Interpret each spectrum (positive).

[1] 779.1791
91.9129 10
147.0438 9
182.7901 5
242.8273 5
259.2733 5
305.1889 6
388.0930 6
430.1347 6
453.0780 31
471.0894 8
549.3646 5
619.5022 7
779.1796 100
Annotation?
Likely formula C36H36O18 ([M+Na]+, ion C36H36NaO18+). Elutes at 2.4 min.

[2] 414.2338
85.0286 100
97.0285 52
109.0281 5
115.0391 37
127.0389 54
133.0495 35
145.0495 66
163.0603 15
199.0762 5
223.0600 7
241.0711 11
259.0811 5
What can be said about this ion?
Likely formula C17H32O10 ([M+NH4]+, ion C17H36NO10+). Class: Fatty Acyls. Elutes at 2.5 min.
Chance of each structure for C17H32O10 [M+NH4]+: hexyl 6-O-pentopyranosylhexopyranoside, CCCCCCOC1OC(COC2OCC(O)C(O)C2O)C(O)C(O)C1O 0.42 | 1-Hexanol arabinosylglucoside, CCCCCCOC1OC(COC2OC(CO)C(O)C2O)C(O)C(O)C1O 0.09 | not listed 0.49

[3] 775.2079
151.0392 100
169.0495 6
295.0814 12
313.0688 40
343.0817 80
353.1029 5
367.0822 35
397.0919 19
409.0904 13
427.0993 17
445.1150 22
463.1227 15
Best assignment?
Likely formula C36H38O19 ([M+H]+, ion C36H39O19+). Elutes at 2.5 min.
Chance of each structure for C36H38O19 [M+H]+: COc1cc(C(=O)OCC2OC(OC3C(c4c(OC)cc5oc(-c6ccc(O)c(O)c6)cc(=O)c5c4O)OC(CO)C(O)C3O)C(O)C(O)C2O)ccc1O (in silico) 0.13 | COc1cc(C(=O)OCC2OC(OC3C(c4c(O)cc5oc(-c6ccc(O)c(OC)c6)cc(=O)c5c4O)OC(CO)C(O)C3O)C(O)C(O)C2O)ccc1O (in silico) 0.08 | not listed 0.79

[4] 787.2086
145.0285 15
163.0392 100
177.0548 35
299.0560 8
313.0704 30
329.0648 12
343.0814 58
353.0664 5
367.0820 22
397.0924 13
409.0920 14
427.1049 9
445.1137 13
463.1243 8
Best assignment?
Likely formula C37H38O19 ([M+H]+, ion C37H39O19+). Class: Flavonoids. Elutes at 2.5 min.
Chance of each structure for C37H38O19 [M+H]+: COc1cc(-c2cc(=O)c3c(O)c(C4OC(CO)C(O)C(O)C4OC4OC(COC(=O)C=Cc5ccc(O)c(O)c5)C(O)C(O)C4O)c(O)cc3o2)ccc1O (in silico) 0.09 | COc1cc2oc(-c3ccc(O)c(O)c3)cc(=O)c2c(O)c1C1OC(CO)C(O)C(O)C1OC1OC(COC(=O)C=Cc2ccc(O)c(O)c2)C(O)C(O)C1O (in silico) 0.06 | not listed 0.85

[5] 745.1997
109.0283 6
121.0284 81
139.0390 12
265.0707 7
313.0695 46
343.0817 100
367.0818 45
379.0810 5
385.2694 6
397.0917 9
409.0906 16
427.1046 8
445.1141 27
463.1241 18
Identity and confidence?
Likely formula C35H36O18 ([M+H]+, ion C35H37O18+). Elutes at 2.5 min.
Chance of each structure for C35H36O18 [M+H]+: COc1cc(-c2cc(=O)c3c(O)c(C4OC(CO)C(O)C(O)C4OC4OC(COC(=O)c5ccc(O)cc5)C(O)C(O)C4O)c(O)cc3o2)ccc1O (in silico) 0.07 | COc1cc2oc(-c3ccc(O)c(O)c3)cc(=O)c2c(O)c1C1OC(CO)C(O)C(O)C1OC1OC(COC(=O)c2ccc(O)cc2)C(O)C(O)C1O (in silico) 0.06 | not listed 0.87

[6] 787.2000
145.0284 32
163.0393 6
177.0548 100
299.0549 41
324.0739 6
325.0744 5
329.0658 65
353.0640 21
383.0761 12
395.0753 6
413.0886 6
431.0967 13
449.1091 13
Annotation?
Not annotated. Elutes at 2.6 min.

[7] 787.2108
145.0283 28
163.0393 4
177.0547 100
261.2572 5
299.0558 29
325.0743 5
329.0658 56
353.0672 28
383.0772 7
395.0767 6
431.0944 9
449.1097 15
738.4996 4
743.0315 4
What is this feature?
[M+H]+ of C37H38O19: COc1cc(C=CC(=O)OCC2OC(OC3C(c4c(O)cc5oc(-c6ccc(O)c(O)c6)cc(=O)c5c4O)OC(CO)C(O)C3O)C(O)C(O)C2O)ccc1O, or an isomer much like it. Elutes at 2.6 min.
Chance of each structure for C37H38O19 [M+H]+: COc1cc(C=CC(=O)OCC2OC(OC3C(c4c(O)cc5oc(-c6ccc(O)c(O)c6)cc(=O)c5c4O)OC(CO)C(O)C3O)C(O)C(O)C2O)ccc1O 0.19 | 7-O-(6-feruoylglucosyl)isoorientin, COc1cc(C=CC(=O)OCC2OC(Oc3cc4oc(-c5ccc(O)c(O)c5)cc(=O)c4c(O)c3C3OC(CO)C(O)C(O)C3O)C(O)C(O)C2O)ccc1O 0.08 | not listed 0.73

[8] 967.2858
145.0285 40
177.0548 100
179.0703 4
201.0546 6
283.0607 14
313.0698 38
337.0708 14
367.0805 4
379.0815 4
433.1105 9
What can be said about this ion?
Not annotated. Elutes at 2.7 min.

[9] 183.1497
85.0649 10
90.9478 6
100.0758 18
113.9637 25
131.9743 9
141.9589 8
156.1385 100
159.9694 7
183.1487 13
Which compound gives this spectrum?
Likely formula C10H18N2O ([M+H]+, ion C10H19N2O+). Elutes at 2.8 min.

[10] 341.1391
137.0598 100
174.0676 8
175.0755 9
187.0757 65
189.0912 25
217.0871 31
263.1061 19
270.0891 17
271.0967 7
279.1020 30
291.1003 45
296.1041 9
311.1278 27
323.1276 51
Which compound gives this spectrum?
The ion is C20H21O5+. Elutes at 2.8 min.

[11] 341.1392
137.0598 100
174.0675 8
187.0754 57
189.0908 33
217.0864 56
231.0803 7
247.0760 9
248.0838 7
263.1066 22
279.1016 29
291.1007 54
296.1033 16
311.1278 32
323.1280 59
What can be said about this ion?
The ion is C20H21O5+. Elutes at 2.9 min.

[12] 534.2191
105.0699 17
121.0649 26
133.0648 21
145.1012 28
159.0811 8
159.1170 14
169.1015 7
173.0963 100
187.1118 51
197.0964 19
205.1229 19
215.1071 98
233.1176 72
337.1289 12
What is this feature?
Likely formula C23H32O13 ([M+NH4]+, ion C23H36NO13+). Elutes at 2.9 min.

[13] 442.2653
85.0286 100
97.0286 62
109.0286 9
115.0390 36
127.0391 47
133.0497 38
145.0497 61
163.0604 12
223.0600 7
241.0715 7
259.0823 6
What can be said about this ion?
[M+NH4]+ of 2-octoxy-6-[[(2S,3R,4S,5R)-3,4,5-trihydroxyoxan-2-yl]oxymethyl]oxane-3,4,5-triol (C19H36O10); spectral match. CCCCCCCCOC1OC(COC2OCC(O)C(O)C2O)C(O)C(O)C1O No standard was run, so an isomer is possible. Elutes at 3.0 min.

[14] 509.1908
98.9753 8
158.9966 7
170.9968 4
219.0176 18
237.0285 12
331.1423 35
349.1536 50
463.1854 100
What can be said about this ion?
Unknown. Elutes at 3.1 min.

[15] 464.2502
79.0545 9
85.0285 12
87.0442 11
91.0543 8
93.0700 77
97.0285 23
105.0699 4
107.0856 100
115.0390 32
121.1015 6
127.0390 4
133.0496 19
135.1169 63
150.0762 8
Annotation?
Level 3: C21H34O10 | [M+NH4]+ | C1C=C(COC2OC(COC3OCC(O)(CO)C3O)C(O)C(O)C2O)C2CC1C2(C)C or isomer. Elutes at 3.1 min.

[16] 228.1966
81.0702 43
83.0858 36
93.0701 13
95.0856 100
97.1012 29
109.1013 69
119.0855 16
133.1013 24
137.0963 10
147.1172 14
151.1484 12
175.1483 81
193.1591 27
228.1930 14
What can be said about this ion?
The ion is C13H26NO2+. Elutes at 4.0 min.

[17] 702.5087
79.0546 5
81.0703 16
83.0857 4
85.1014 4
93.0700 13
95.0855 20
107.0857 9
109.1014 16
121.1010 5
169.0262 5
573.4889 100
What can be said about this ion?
The ion is C38H73NO8P+. Elutes at 4.8 min.

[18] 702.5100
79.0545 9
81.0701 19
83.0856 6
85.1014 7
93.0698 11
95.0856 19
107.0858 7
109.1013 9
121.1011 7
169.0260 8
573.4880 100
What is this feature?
The ion is C38H73NO8P+. Elutes at 4.8 min.

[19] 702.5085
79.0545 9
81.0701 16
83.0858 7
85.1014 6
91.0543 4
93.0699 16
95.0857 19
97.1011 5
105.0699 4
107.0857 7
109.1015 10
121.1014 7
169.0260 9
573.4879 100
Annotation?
The ion is C38H73NO8P+. Elutes at 4.9 min.

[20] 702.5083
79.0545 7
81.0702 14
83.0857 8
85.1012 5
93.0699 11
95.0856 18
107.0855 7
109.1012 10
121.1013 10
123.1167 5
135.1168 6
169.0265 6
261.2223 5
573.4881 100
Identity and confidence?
The ion is C38H73NO8P+. Elutes at 5.0 min.

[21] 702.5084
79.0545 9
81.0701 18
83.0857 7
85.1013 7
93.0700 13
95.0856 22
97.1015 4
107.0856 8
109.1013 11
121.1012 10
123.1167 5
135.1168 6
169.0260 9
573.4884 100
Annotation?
The ion is C38H73NO8P+. Class: Glycerophospholipids. Elutes at 5.1 min.

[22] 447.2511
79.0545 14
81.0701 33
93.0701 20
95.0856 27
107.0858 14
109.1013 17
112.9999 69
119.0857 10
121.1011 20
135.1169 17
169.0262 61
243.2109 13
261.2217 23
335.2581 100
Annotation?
Likely formula C22H39O7P ([M+H]+, ion C22H40O7P+). Elutes at 5.1 min.
Chance of each structure for C22H39O7P [M+H]+: CCC=CCC=CCC=CCCCCCCCC(=O)OCC(O)COP(=O)(O)OC (in silico) 0.11 | CCC=CCC=CCC=CCCCCCCCC(=O)OC(CO)COP(=O)(O)OC (in silico) 0.04 | not listed 0.85

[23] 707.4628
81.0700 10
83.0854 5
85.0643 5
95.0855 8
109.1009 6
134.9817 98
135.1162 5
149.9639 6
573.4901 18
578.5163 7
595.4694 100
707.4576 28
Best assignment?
Likely formula C38H69O8P ([M+Na]+, ion C38H69NaO8P+). Class: Glycerophospholipids. Elutes at 5.1 min.
Chance of each structure for C38H69O8P [M+Na]+: CCC=CCC=CCC=CCCCCCCCC(=O)OC(COC(=O)CCCCCCCCCCCCCCC)COP(=O)(O)OC 0.30 | CCC=CCC=CCC=CCCCCCCCC(=O)OCC(COP(=O)(O)OC)OC(=O)CCCCCCCCCCCCCCC (in silico) 0.04 | CCCCC=CCC=CCCCCCCCC(=O)OC(COC(=O)CCCCCCCC=CCCCCCCC)COP(=O)(O)OC 0.03 | not listed 0.63

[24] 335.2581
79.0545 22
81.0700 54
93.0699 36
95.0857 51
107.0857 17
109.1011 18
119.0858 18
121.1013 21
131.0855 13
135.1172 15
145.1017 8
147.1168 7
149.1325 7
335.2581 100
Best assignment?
The ion is C21H35O3+. Elutes at 5.1 min.

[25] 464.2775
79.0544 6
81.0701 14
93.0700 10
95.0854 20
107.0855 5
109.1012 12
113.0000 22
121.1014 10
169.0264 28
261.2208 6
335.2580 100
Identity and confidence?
Likely formula C22H39O7P ([M+NH4]+, ion C22H43NO7P+). Elutes at 5.1 min.
Chance of each structure for C22H39O7P [M+NH4]+: CCC=CCC=CCC=CCCCCCCCC(=O)OCC(O)COP(=O)(O)OC (in silico) 0.16 | CCC=CCC=CCC=CCCCCCCCC(=O)OC(CO)COP(=O)(O)OC (in silico) 0.03 | not listed 0.81

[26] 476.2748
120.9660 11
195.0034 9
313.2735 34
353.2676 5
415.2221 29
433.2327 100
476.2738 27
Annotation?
Lipid LPE 16:0 (C21H44NO7P, [M+Na]+), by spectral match. Elutes at 5.1 min.

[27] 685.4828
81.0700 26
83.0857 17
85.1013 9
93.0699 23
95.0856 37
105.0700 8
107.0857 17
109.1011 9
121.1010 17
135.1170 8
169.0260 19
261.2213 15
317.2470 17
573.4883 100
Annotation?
Likely formula C38H69O8P ([M+H]+, ion C38H70O8P+). Elutes at 5.1 min.
Chance of each structure for C38H69O8P [M+H]+: CCC=CCC=CCC=CCCCCCCCC(=O)OC(COC(=O)CCCCCCCCCCCCCCC)COP(=O)(O)OC 0.30 | CCC=CCC=CCC=CCCCCCCCC(=O)OCC(COP(=O)(O)OC)OC(=O)CCCCCCCCCCCCCCC (in silico) 0.05 | not listed 0.65

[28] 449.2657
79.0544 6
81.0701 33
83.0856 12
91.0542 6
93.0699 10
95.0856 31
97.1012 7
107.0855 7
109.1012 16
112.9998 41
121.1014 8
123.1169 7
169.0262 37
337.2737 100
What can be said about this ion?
Likely formula C22H41O7P ([M+H]+, ion C22H42O7P+). Elutes at 5.1 min.
Chance of each structure for C22H41O7P [M+H]+: CCCCCC=CCC=CCCCCCCCC(=O)OCC(O)COP(=O)(O)OC 0.44 | CCCCCC=CCC=CCCCCCCCC(=O)OC(CO)COP(=O)(O)OC (in silico) 0.05 | not listed 0.51

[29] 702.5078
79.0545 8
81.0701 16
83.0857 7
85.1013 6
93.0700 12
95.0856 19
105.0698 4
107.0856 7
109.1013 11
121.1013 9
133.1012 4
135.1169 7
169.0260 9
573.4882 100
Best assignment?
The ion is C38H73NO8P+. Elutes at 5.2 min.

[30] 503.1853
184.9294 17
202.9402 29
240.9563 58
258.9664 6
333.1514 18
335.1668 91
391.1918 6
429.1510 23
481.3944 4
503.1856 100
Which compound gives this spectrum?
Unknown. Elutes at 5.2 min.

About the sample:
Source: Cucumis melo
Instrument: q-exactive
Treatment: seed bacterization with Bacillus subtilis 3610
Time: 45 days plant
Material: stem
Title: Bacterized plants 2 - control and 3610
MassIVE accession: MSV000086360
